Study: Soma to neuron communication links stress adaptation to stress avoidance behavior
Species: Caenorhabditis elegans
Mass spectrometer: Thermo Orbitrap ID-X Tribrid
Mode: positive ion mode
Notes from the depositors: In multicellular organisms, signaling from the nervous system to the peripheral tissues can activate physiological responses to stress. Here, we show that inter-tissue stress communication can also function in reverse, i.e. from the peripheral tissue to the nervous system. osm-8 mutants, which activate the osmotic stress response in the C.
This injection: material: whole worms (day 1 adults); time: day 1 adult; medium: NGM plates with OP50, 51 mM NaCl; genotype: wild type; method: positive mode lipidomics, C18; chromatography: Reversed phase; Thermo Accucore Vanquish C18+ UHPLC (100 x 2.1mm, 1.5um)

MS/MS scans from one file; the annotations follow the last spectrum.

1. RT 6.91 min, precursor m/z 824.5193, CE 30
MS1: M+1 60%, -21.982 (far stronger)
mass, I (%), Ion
641.4534, 100, 
146.9816, 52, C2H5NaO4P+
765.4455, 22, C43H67NaO8P+ (loss of C3H9N)
184.0731, 15, 
824.5189, 11, C46H76NNaO8P+ precursor
642.4567, 9, 
619.4720, 8, C41H63O4+
335.2579, 4, C21H35O3+
487.2218, 3, 
93.0696, 2, 
463.2217, 2, 
766.4514, 2, 
2. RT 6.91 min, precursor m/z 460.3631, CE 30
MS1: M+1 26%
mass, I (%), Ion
159.0650, 100, C7H11O4+
383.3159, 55, C23H43O4+ (loss of C2H7NO2)
88.1122, 9, 
109.1010, 7, C8H13+
189.0205, 6, 
108.8898, 6, 
141.9873, 6, 
3. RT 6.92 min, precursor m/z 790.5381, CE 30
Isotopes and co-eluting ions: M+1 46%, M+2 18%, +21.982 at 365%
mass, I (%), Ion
184.0731, 100, C5H15NO4P+
86.0962, 4, 
4. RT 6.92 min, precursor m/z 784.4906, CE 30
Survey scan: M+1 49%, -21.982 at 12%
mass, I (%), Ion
643.4719, 100, C43H63O4+
184.0732, 72, C5H15NO4P+
359.2582, 63, C23H35O3+
131.0852, 46, C10H11+
119.0853, 36, C9H11+
95.0856, 36, C7H11+
91.0544, 35, C7H7+
105.0695, 32, C8H9+
93.0698, 31, C7H9+
117.0697, 31, C9H9+
107.0855, 23, C8H11+
201.1646, 20, 
121.1014, 20, C9H13+
133.1015, 19, C10H13+
145.1016, 19, C11H13+
328.2658, 17, 
135.1170, 16, C10H15+
109.1009, 16, C8H13+
157.1011, 13, C12H13+
159.1162, 13, C12H15+
129.0695, 11, C10H9+
185.1322, 10, C14H17+
5. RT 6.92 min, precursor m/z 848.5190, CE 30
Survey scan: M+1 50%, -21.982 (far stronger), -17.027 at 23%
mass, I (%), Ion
184.0734, 100, 
665.4534, 81, 
146.9812, 35, C2H5NaO4P+
789.4509, 21, 
848.5078, 6, 
473.8876, 6, 
226.2289, 5, 
6. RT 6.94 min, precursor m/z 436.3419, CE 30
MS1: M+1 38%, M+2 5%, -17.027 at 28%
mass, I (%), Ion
149.0234, 100, C8H5O3+
392.6782, 26, 
111.9413, 25, 
205.8411, 23, 
84.9759, 20, 
7. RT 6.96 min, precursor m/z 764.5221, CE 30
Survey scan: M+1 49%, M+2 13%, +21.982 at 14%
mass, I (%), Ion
184.0733, 100, C5H15NO4P+
86.0962, 3, 
8. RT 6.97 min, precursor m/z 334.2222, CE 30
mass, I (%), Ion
97.0645, 100, C6H9O+
101.0593, 74, C5H9O2+
111.0804, 55, C7H11O+
109.0651, 53, C7H9O+
95.0858, 47, C7H11+
113.0597, 47, C6H9O2+
57.0568, 38, 
9. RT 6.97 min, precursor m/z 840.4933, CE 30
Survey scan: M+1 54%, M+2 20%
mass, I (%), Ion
184.0732, 100, 
162.9556, 19, C2H5KO4P+
781.4177, 12, C43H67KO8P+ (loss of C3H9N)
104.1071, 3, 
659.4089, 3, 
781.9373, 3, 
108.0903, 3, 
212.8947, 3, 
10. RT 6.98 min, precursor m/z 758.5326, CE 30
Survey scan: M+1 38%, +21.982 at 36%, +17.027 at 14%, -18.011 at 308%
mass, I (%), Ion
617.5113, 100, C39H69O5+
279.2326, 34, 
184.0733, 23, C5H15NO4P+
554.5626, 17, 
317.7125, 16, 
641.6909, 15, 
557.0621, 14, 
579.5430, 13, 
626.0099, 12, 
11. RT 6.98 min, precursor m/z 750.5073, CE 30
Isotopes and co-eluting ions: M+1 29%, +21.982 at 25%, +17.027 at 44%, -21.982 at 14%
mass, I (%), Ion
184.0731, 100, C5H15NO4P+
621.4818, 19, 
381.9623, 11, 
104.8465, 11, 
337.1275, 10, 
127.0385, 9, C6H7O3+
12. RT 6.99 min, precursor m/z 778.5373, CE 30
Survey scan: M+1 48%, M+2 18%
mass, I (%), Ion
184.0732, 100, C5H15NO4P+
86.0962, 3, 
185.0768, 2, 

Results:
1 (824.5193): Ion C46H76NNaO8P+, likely [M+Na]+ of C46H76NO8P; structure open. (p = 0.99)
2 (460.3631): Ion formula C25H50NO6+; adduct and structure open. (p = 1.00)
3 (790.5381): Best ion formula, uncertain: C45H77NO8P+.
4 (784.4906): Ion formula C45H71NO8P+; adduct and structure open.
5 (848.5190): Ion formula C48H76NNaO8P+; adduct and structure open. Likely class: Glycerophospholipids.
6 (436.3419): Ion formula C26H46NO4+; adduct and structure open. Likely class: Benzene and substituted derivatives.
7 (764.5221): Best ion formula, uncertain: C43H75NO8P+.
8 (334.2222): Ion formula C16H32NO6+; adduct and structure open.
9 (840.4933): Ion formula C46H76KNO8P+; adduct and structure open. This ion alone may not settle the call.
10 (758.5326): Ion formula C41H77NO9P+; adduct and structure open.
11 (750.5073): Lipid: PC 34:6 (C42H72NO8P, [M+H]+).
12 (778.5373): Fragments are those of a phosphatidylcholine. Mass fits PC 36:6, C44H76NO8P, as [M+H]+.
